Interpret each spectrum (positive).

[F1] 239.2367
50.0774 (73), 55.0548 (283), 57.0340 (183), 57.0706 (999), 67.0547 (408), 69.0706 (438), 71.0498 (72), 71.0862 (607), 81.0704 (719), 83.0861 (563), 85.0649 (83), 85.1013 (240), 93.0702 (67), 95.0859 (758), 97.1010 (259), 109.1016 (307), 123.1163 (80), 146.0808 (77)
Ion formula C16H31O+; adduct and structure open. Likely class: Fatty Acyls. Estimated probability 1.00. tR 11 s.
Annotated peaks: m/z 123.1163 C9H15+ (C7H16O lost) | m/z 109.1016 C8H13+ (C8H18O lost) | m/z 97.1010 C7H13+ (C9H18O lost) | m/z 95.0859 C7H11+ (C9H20O lost) | m/z 93.0702 C7H9+ (C9H22O lost) | m/z 85.1013 C6H13+ (C10H18O lost) | m/z 85.0649 C5H9O+ (C11H22 lost) | m/z 83.0861 C6H11+ (C10H20O lost) | m/z 81.0704 C6H9+ (C10H22O lost) | m/z 71.0862 C5H11+ (C11H20O lost) | m/z 71.0498 C4H7O+ (C12H24 lost) | m/z 69.0706 C5H9+ (C11H22O lost) | m/z 67.0547 C5H7+ (C11H24O lost) | m/z 57.0706 C4H9+ (C12H22O lost) | m/z 57.0340 C3H5O+ (C13H26 lost) | m/z 55.0548 C4H7+ (C12H24O lost)

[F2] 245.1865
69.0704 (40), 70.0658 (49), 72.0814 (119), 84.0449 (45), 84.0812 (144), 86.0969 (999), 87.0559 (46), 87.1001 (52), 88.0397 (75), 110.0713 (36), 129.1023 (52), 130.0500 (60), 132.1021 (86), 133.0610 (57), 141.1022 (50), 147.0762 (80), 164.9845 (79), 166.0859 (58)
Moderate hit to H-Leu-Ile-OH, CCC(C)C(NC(=O)C(N)CC(C)C)C(=O)O; C12H24N2O3 as [M+H]+. The formula is firmer than the structure. (Carboxylic acids and derivatives). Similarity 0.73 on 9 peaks. tR 32 s.
Annotated peaks: m/z 132.1021 C6H14NO2+ (C6H11NO lost) | m/z 129.1023 C6H13N2O+ (C6H12O2 lost) | m/z 86.0969 C5H12N+ (C7H13NO3 lost) | m/z 84.0812 C5H10N+ (C7H15NO3 lost) | m/z 72.0814 C4H10N+ (C8H15NO3 lost) | m/z 70.0658 C4H8N+ (C8H17NO3 lost) | m/z 69.0704 C5H9+ (C7H16N2O3 lost)

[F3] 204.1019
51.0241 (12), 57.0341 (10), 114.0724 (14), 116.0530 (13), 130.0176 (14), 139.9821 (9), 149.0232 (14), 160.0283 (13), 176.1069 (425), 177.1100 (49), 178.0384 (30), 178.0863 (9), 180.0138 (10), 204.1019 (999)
Ion formula C12H14NO2+; adduct and structure open. Estimated probability 0.97. tR 38 s.
Annotated peaks: m/z 204.1019 C12H14NO2+ precursor | m/z 176.1069 C11H14NO+ (CO lost)

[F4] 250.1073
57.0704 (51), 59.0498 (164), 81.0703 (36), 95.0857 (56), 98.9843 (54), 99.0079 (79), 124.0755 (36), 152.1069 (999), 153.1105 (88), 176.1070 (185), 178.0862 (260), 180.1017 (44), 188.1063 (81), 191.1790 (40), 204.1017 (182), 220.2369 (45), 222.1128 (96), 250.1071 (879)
Ion formula C13H16NO4+; adduct and structure open. Estimated probability 0.99. tR 43 s.
Annotated peaks: m/z 250.1071 C13H16NO4+ precursor | m/z 222.1128 C12H16NO3+ (CO lost) | m/z 204.1017 C12H14NO2+ (CH2O2 lost) | m/z 180.1017 C10H14NO2+ (C3H2O2 lost) | m/z 178.0862 C10H12NO2+ (C3H4O2 lost) | m/z 176.1070 C11H14NO+ (C2H2O3 lost) | m/z 152.1069 C9H14NO+ (C4H2O3 lost) | m/z 99.0079 C4H3O3+ (C9H13NO lost) | m/z 95.0857 C7H11+ (C6H5NO4 lost) | m/z 59.0498 C3H7O+ (C10H9NO3 lost) | m/z 57.0704 C4H9+ (C9H7NO4 lost)

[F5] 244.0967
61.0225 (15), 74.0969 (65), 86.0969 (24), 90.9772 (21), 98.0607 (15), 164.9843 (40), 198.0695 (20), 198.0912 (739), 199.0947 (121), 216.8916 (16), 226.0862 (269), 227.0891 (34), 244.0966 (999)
Likely formula C14H13NO3 ([M+H]+, ion C14H14NO3+). Estimated probability 0.95. tR 51 s.
Annotated peaks: m/z 244.0966 C14H14NO3+ precursor | m/z 226.0862 C14H12NO2+ (H2O lost) | m/z 198.0912 C13H12NO+ (CH2O2 lost)

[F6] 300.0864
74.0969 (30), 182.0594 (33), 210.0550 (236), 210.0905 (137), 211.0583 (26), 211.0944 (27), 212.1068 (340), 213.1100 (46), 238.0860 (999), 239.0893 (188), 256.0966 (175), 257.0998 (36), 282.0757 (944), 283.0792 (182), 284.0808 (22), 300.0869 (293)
Likely formula C16H13NO5 ([M+H]+, ion C16H14NO5+). Estimated probability 0.91. tR 52 s.
Annotated peaks: m/z 300.0869 C16H14NO5+ precursor | m/z 256.0966 C15H14NO3+ (CO2 lost) | m/z 238.0860 C15H12NO2+ (CH2O3 lost) | m/z 212.1068 C14H14NO+ (C2O4 lost) | m/z 210.0550 C13H8NO2+ (C3H6O3 lost)

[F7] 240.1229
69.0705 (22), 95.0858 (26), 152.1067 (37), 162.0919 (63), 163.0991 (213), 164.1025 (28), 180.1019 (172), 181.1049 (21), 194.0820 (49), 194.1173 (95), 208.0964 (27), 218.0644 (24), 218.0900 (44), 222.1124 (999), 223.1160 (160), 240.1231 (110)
Likely formula C12H17NO4 ([M+H]+, ion C12H18NO4+). Estimated probability 0.92. tR 62 s.
Annotated peaks: m/z 240.1231 C12H18NO4+ precursor | m/z 222.1124 C12H16NO3+ (H2O lost) | m/z 194.1173 C11H16NO2+ (CH2O2 lost) | m/z 194.0820 C10H12NO3+ (C2H6O lost) | m/z 180.1019 C10H14NO2+ (C2H4O2 lost) | m/z 163.0991 C10H13NO+• | m/z 162.0919 C10H12NO+ (C2H6O3 lost)

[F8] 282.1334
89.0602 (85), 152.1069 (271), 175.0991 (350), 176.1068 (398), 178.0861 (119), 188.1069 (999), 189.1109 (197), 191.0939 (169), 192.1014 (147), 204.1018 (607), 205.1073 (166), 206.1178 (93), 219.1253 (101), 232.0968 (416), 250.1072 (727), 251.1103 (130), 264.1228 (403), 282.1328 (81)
Likely formula C14H19NO5 ([M+H]+, ion C14H20NO5+). Estimated probability 0.94. tR 67 s.
Annotated peaks: m/z 282.1328 C14H20NO5+ precursor | m/z 264.1228 C14H18NO4+ (H2O lost) | m/z 250.1072 C13H16NO4+ (CH4O lost) | m/z 232.0968 C13H14NO3+ (CH6O2 lost) | m/z 219.1253 C13H17NO2+• | m/z 206.1178 C12H16NO2+ (C2H4O3 lost) | m/z 204.1018 C12H14NO2+ (C2H6O3 lost) | m/z 191.0939 C11H13NO2+• | m/z 188.1069 C12H14NO+ (C2H6O4 lost) | m/z 178.0861 C10H12NO2+ (C4H8O3 lost) | m/z 176.1068 C11H14NO+ (C3H6O4 lost) | m/z 175.0991 C11H13NO+• | m/z 152.1069 C9H14NO+ (C5H6O4 lost) | m/z 89.0602 C4H9O2+ (C10H11NO3 lost)

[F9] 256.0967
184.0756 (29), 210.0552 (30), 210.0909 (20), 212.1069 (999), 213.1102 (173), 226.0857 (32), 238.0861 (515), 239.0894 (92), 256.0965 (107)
Likely formula C15H13NO3 ([M+H]+, ion C15H14NO3+). Estimated probability 0.95. tR 75 s.
Annotated peaks: m/z 256.0965 C15H14NO3+ precursor | m/z 238.0861 C15H12NO2+ (H2O lost) | m/z 212.1069 C14H14NO+ (CO2 lost)

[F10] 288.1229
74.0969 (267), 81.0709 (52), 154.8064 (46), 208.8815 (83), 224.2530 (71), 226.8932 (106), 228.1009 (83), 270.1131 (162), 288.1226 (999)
Likely formula C16H17NO4 ([M+H]+, ion C16H18NO4+). Estimated probability 0.95. tR 77 s.
Chance of each structure for C16H17NO4 [M+H]+: Noroxymorphone, O=C1CCC2(O)C3Cc4ccc(O)c5c4C2(CCN3)C1O5 0.49 | Hamayne, OC1C=CC23c4cc5c(cc4CN(CC2O)C3C1)OCO5 0.06 | O=C1CCC2(O)C3Cc4c(cc(O)c5c4O5)C2(CCN3)C1 0.06 | other 0.39
Annotated peaks: m/z 288.1226 C16H18NO4+ precursor | m/z 270.1131 C16H16NO3+ (H2O lost) | m/z 81.0709 C6H9+ | m/z 74.0969 C4H12N+

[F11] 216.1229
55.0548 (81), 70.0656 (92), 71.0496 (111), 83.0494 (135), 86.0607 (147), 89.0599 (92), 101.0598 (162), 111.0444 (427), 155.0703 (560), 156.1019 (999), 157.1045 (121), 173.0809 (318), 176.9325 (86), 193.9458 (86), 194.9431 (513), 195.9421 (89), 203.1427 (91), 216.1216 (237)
Ion formula C10H18NO4+; adduct and structure open. This ion alone may not settle the call. Estimated probability 0.94. tR 82 s.
Annotated peaks: m/z 216.1216 C10H18NO4+ precursor | m/z 173.0809 C8H13O4+ (C2H5N lost) | m/z 156.1019 C8H14NO2+ (C2H4O2 lost) | m/z 155.0703 C8H11O3+ (C2H7NO lost) | m/z 111.0444 C6H7O2+ (C4H11NO2 lost) | m/z 101.0598 C5H9O2+ (C5H9NO2 lost) | m/z 89.0599 C4H9O2+ (C6H9NO2 lost) | m/z 86.0607 C4H8NO+ (C6H10O3 lost) | m/z 83.0494 C5H7O+ (C5H11NO3 lost) | m/z 71.0496 C4H7O+ (C6H11NO3 lost) | m/z 70.0656 C4H8N+ (C6H10O4 lost) | m/z 55.0548 C4H7+ (C6H11NO4 lost)

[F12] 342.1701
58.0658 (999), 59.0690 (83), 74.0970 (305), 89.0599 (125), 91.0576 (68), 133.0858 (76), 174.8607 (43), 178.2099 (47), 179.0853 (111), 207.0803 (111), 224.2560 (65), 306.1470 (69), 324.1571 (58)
Ion formula C20H24NO4+; adduct and structure open. Estimated probability 1.00. tR 85 s.
Annotated peaks: m/z 207.0803 C15H11O+ (C5H13NO3 lost) | m/z 179.0853 C14H11+ (C6H13NO4 lost) | m/z 74.0970 C4H12N+ | m/z 58.0658 C3H8N+

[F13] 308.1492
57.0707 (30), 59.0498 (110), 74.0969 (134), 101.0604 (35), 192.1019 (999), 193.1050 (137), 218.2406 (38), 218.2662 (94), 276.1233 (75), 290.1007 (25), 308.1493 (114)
Likely formula C16H21NO5 ([M+H]+, ion C16H22NO5+). Estimated probability 0.91. tR 87 s.
Annotated peaks: m/z 308.1493 C16H22NO5+ precursor | m/z 276.1233 C15H18NO4+ (CH4O lost) | m/z 192.1019 C11H14NO2+ (C5H8O3 lost) | m/z 74.0969 C4H12N+ | m/z 59.0498 C3H7O+

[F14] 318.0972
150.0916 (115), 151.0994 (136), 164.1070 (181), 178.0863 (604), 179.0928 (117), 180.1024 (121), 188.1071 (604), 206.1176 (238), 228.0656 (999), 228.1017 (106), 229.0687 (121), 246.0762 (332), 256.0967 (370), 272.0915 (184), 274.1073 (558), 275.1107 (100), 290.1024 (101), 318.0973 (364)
Ion formula C16H16NO6+; adduct and structure open. Estimated probability 0.98. tR 90 s.
Annotated peaks: m/z 318.0973 C16H16NO6+ precursor | m/z 290.1024 C15H16NO5+ (CO lost) | m/z 274.1073 C15H16NO4+ (CO2 lost) | m/z 272.0915 C15H14NO4+ (CH2O2 lost) | m/z 256.0967 C15H14NO3+ (CH2O3 lost) | m/z 246.0762 C13H12NO4+ (C3H4O2 lost) | m/z 228.1017 C14H14NO2+ (C2H2O4 lost) | m/z 228.0656 C13H10NO3+ (C3H6O3 lost) | m/z 188.1071 C12H14NO+ (C4H2O5 lost) | m/z 178.0863 C10H12NO2+ (C6H4O4 lost) | m/z 150.0916 C9H12NO+ (C7H4O5 lost)

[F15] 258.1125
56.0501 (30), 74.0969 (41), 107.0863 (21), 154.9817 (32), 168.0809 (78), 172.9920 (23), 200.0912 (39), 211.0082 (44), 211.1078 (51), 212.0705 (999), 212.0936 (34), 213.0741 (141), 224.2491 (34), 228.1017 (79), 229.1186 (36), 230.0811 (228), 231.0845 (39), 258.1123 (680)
Likely formula C15H15NO3 ([M+H]+, ion C15H16NO3+). Estimated probability 0.94. tR 91 s.
Chance of each structure for C15H15NO3 [M+H]+: ethyl 6-methyl-4-oxo-2-phenyl-1H-pyridine-3-carboxylate, CCOC(=O)c1c(-c2ccccc2)[nH]c(C)cc1=O 0.08 | CCOC(=O)c1c[nH]c(Cc2ccccc2)cc1=O (in silico) 0.03 | other 0.89
Annotated peaks: m/z 258.1123 C15H16NO3+ precursor | m/z 230.0811 C13H12NO3+ (C2H4 lost) | m/z 228.1017 C14H14NO2+ (CH2O lost) | m/z 212.0705 C13H10NO2+ (C2H6O lost) | m/z 168.0809 C12H10N+ (C3H6O3 lost)

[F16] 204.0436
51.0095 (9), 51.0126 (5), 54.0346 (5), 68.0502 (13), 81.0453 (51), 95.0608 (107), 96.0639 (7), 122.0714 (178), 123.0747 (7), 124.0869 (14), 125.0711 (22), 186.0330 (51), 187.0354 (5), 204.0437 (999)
Ion formula C6H10N3O3S+; adduct and structure open. Estimated probability 0.99. tR 93 s.
Annotated peaks: m/z 204.0437 C6H10N3O3S+ precursor | m/z 186.0330 C6H8N3O2S+ (H2O lost) | m/z 125.0711 C6H9N2O+ (HNO2S lost) | m/z 124.0869 C6H10N3+ (SO3 lost) | m/z 122.0714 C6H8N3+ (H2O3S lost) | m/z 95.0608 C5H7N2+ (CH3NO3S lost) | m/z 81.0453 C4H5N2+ (C2H5NO3S lost) | m/z 68.0502 C4H6N+ (C2H4N2O3S lost)

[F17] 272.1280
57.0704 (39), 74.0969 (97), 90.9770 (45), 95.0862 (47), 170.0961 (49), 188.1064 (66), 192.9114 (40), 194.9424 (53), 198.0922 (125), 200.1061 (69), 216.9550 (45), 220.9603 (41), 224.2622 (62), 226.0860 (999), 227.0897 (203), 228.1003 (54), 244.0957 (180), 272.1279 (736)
Ion formula C16H18NO3+; adduct and structure open. Estimated probability 1.00. tR 100 s.
Annotated peaks: m/z 272.1279 C16H18NO3+ precursor | m/z 226.0860 C14H12NO2+ (C2H6O lost) | m/z 198.0922 C13H12NO+ (C3H6O2 lost) | m/z 170.0961 C12H12N+ (C4H6O3 lost) | m/z 95.0862 C7H11+ (C9H7NO3 lost) | m/z 74.0969 C4H12N+ (C12H6O3 lost)

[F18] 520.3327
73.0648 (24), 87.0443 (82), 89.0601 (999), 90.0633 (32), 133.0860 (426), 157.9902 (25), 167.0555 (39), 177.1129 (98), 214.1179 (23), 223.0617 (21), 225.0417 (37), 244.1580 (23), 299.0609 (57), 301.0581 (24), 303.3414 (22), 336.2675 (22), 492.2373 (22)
[M+NH4]+ of C22H46O12. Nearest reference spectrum undecaethylene glycol, OCCOCCOCCOCCOCCOCCOCCOCCOCCOCCOCCO; the fit is partial, so an isomer is as likely. Class: Organooxygen compounds. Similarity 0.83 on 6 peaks. tR 105 s.
Annotated peaks: m/z 177.1129 C8H17O4+ | m/z 133.0860 C6H13O3+ | m/z 89.0601 C4H9O2+ | m/z 87.0443 C4H7O2+ | m/z 73.0648 C4H9O+

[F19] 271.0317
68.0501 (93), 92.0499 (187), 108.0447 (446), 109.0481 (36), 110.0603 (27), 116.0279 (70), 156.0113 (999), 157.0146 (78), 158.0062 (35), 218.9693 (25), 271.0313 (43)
[M+H]+ of sulfamethizole (C9H10N4O2S2); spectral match. Cc1nnc(NS(=O)(=O)c2ccc(N)cc2)s1. Belongs to Benzene and substituted derivatives. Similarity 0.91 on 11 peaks. tR 109 s.
Annotated peaks: m/z 271.0313 C9H11N4O2S2+ precursor | m/z 156.0113 C6H6NO2S+ (*S(=O)(=O)c1ccc(N)cc1) | m/z 116.0279 C3H6N3S+ (C6H5NO2S lost) | m/z 110.0603 C6H8NO+ (C3H3N3OS2 lost) | m/z 108.0447 C6H6NO+ (C3H5N3OS2 lost) | m/z 92.0499 C6H6N+ (*c1ccc(N)cc1) | m/z 68.0501 C4H6N+

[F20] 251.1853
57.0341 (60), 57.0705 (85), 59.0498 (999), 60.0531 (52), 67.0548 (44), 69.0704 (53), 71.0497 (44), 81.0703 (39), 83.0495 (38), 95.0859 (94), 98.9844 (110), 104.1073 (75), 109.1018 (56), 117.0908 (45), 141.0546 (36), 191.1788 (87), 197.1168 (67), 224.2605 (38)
Likely formula C12H26O5 ([M+H]+, ion C12H27O5+). Estimated probability 0.98. tR 110 s.
Chance of each structure for C12H26O5 [M+H]+: Tetrapropylene glycol, CC(O)COC(C)COC(C)COC(C)CO 0.46 | 3-[3-[3-(3-hydroxypropoxy)propoxy]propoxy]propan-1-ol, OCCCOCCCOCCCOCCCO 0.09 | CC(O)COC(C)COCC(C)OCC(C)O 0.07 | other 0.38
Annotated peaks: m/z 117.0908 C6H13O2+ (C6H14O3 lost) | m/z 109.1018 C8H13+ (C4H14O5 lost) | m/z 95.0859 C7H11+ (C5H16O5 lost) | m/z 71.0497 C4H7O+ (C8H20O4 lost) | m/z 69.0704 C5H9+ (C7H18O5 lost) | m/z 67.0548 C5H7+ (C7H20O5 lost) | m/z 59.0498 C3H7O+ (C9H20O4 lost) | m/z 57.0705 C4H9+ (C8H18O5 lost) | m/z 57.0341 C3H5O+ (C9H22O4 lost)

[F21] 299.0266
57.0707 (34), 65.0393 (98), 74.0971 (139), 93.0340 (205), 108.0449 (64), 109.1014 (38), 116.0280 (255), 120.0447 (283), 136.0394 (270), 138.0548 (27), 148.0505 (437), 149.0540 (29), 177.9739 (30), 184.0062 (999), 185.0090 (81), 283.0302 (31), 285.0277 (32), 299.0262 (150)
Likely formula C10H10N4O3S2 ([M+H]+, ion C10H11N4O3S2+). Likely class: Benzene and substituted derivatives. Estimated probability 0.98. tR 114 s.
Chance of each structure for C10H10N4O3S2 [M+H]+: Cc1nnc(NS(=O)(=O)c2ccc(NC=O)cc2)s1 (in silico) 0.22 | other 0.78
Annotated peaks: m/z 299.0262 C10H11N4O3S2+ precursor | m/z 184.0062 C7H6NO3S+ (C3H5N3S lost) | m/z 148.0505 C7H6N3O+ (C3H5NO2S2 lost) | m/z 136.0394 C7H6NO2+ (C3H5N3OS2 lost) | m/z 120.0447 C7H6NO+ (C3H5N3O2S2 lost) | m/z 116.0280 C3H6N3S+ (C7H5NO3S lost) | m/z 108.0449 C6H6NO+ (C4H5N3O2S2 lost) | m/z 93.0340 C6H5O+ | m/z 65.0393 C5H5+

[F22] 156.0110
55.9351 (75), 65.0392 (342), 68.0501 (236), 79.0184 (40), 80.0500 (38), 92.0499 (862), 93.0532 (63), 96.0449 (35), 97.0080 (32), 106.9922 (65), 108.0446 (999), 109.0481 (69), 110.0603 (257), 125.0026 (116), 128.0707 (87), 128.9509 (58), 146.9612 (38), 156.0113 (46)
Sulfanilic acid, Nc1ccc(S(=O)(=O)O)cc1; C6H7NO3S, [M+H-H2O]+. No standard was run. Likely class: Benzene and substituted derivatives. Estimated probability 0.96. tR 122 s.
Chance of each structure for C6H7NO3S [M+H-H2O]+: Sulfanilic acid, Nc1ccc(S(=O)(=O)O)cc1 0.96 | other 0.04
Annotated peaks: m/z 156.0113 C6H6NO2S+ precursor | m/z 108.0446 C6H6NO+ (OS lost) | m/z 92.0499 C6H6N+ (*c1ccc(N)cc1) | m/z 79.0184 C5H3O+ (CH3NOS lost) | m/z 68.0501 C4H6N+ (C2O2S lost) | m/z 65.0392 C5H5+ (CHNO2S lost)

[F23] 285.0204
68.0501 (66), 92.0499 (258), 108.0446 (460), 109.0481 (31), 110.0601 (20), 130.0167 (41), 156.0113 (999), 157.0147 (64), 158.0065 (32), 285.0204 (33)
[M+H]+ of Sulfachloropyridazine (C10H9ClN4O2S); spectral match. Nc1ccc(S(=O)(=O)Nc2ccc(Cl)nn2)cc1 Ambiguous: Sulfaclozine (Nc1ccc(S(=O)(=O)Nc2cncc(Cl)n2)cc1) fits too. Belongs to Benzenoids / Benzene and substituted derivatives. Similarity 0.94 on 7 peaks. tR 123 s.
Annotated peaks: m/z 285.0204 C10H10ClN4O2S+ precursor | m/z 156.0113 C6H6NO2S+ (C4H4ClN3 lost) | m/z 130.0167 C4H5ClN3+ (C6H5NO2S lost) | m/z 110.0601 C6H8NO+ (C4H2ClN3OS lost) | m/z 108.0446 C6H6NO+ (C4H4ClN3OS lost) | m/z 92.0499 C6H6N+ (C4H4ClN3O2S lost) | m/z 68.0501 C4H6N+

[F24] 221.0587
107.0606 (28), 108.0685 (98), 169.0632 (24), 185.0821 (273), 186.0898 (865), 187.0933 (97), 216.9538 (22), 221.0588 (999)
Likely formula C10H9ClN4 ([M+H]+, ion C10H10ClN4+). Estimated probability 0.98. tR 123 s.
Chance of each structure for C10H9ClN4 [M+H]+: 4-N-(6-chloropyridazin-3-yl)benzene-1,4-diamine, Nc1ccc(Nc2ccc(Cl)nn2)cc1 0.29 | 4-N-(5-chloropyrimidin-2-yl)benzene-1,4-diamine, Nc1ccc(Nc2ncc(Cl)cn2)cc1 0.04 | Nc1ccc(Nc2nccc(Cl)n2)cc1 (in silico) 0.03 | other 0.64
Annotated peaks: m/z 221.0588 C10H10ClN4+ precursor | m/z 186.0898 C10H10N4+• | m/z 185.0821 C10H9N4+ (HCl lost) | m/z 108.0685 C6H8N2+•

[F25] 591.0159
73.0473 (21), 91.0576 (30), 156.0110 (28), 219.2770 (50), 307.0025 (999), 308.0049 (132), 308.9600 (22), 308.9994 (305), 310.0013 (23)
Ion formula C20H18Cl2N8NaO4S2+; adduct and structure open. Likely class: Benzene and substituted derivatives. Estimated probability 0.97. tR 123 s.

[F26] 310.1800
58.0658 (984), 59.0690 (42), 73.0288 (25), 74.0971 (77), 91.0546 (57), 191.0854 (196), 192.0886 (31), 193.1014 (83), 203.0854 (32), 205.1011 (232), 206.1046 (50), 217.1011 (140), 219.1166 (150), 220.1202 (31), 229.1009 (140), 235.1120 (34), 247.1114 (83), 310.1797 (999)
Ion formula C20H24NO2+; adduct and structure open. Estimated probability 1.00. tR 140 s.
Annotated peaks: m/z 310.1797 C20H24NO2+ precursor | m/z 247.1114 C18H15O+ (C2H9NO lost) | m/z 229.1009 C18H13+ (C2H11NO2 lost) | m/z 219.1166 C17H15+ (C3H9NO2 lost) | m/z 217.1011 C17H13+ (C3H11NO2 lost) | m/z 205.1011 C16H13+ (C4H11NO2 lost) | m/z 193.1014 C15H13+ (C5H11NO2 lost) | m/z 191.0854 C15H11+ (C5H13NO2 lost) | m/z 91.0546 C7H7+ | m/z 74.0971 C4H12N+ | m/z 58.0658 C3H8N+

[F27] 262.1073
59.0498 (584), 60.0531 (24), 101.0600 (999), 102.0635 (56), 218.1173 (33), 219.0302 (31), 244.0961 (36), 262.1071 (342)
Ion formula C14H16NO4+; adduct and structure open. Likely class: Indoles and derivatives. Estimated probability 1.00. tR 141 s.
Annotated peaks: m/z 262.1071 C14H16NO4+ precursor | m/z 101.0600 C5H9O2+ (C9H7NO2 lost) | m/z 59.0498 C3H7O+

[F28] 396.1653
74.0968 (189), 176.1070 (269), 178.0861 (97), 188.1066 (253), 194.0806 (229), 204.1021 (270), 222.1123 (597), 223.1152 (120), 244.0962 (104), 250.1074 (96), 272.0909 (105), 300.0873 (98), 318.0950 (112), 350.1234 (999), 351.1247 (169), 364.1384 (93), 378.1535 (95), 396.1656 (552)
Ion formula C19H26NO8+; adduct and structure open. Estimated probability 0.96. tR 145 s.
Annotated peaks: m/z 396.1656 C19H26NO8+ precursor | m/z 350.1234 C17H20NO7+ (C2H6O lost) | m/z 300.0873 C16H14NO5+ (C3H12O3 lost) | m/z 250.1074 C13H16NO4+ (C6H10O4 lost) | m/z 222.1123 C12H16NO3+ (C7H10O5 lost) | m/z 204.1021 C12H14NO2+ (C7H12O6 lost) | m/z 188.1066 C12H14NO+ | m/z 178.0861 C10H12NO2+ | m/z 176.1070 C11H14NO+ | m/z 74.0968 C4H12N+

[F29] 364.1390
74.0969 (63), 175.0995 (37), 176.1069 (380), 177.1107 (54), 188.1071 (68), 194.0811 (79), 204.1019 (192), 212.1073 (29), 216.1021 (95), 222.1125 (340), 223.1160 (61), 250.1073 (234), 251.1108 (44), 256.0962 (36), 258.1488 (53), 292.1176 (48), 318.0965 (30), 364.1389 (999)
Ion formula C18H22NO7+; adduct and structure open. Estimated probability 0.95. tR 151 s.
Annotated peaks: m/z 364.1389 C18H22NO7+ precursor | m/z 258.1488 C16H20NO2+ (C2H2O5 lost) | m/z 250.1073 C13H16NO4+ (C5H6O3 lost) | m/z 222.1125 C12H16NO3+ (C6H6O4 lost) | m/z 216.1021 C13H14NO2+ (C5H8O5 lost) | m/z 212.1073 C14H14NO+ (C4H8O6 lost) | m/z 204.1019 C12H14NO2+ (C6H8O5 lost) | m/z 194.0811 C10H12NO3+ (C8H10O4 lost) | m/z 188.1071 C12H14NO+ (C6H8O6 lost) | m/z 176.1069 C11H14NO+ (C7H8O6 lost) | m/z 74.0969 C4H12N+

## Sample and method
MS platform: Q Exactive HF
Preparation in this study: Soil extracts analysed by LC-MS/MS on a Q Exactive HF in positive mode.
Run type: pooled QC
Data set: Tuebingen Forest Soil Meta-Metabolome
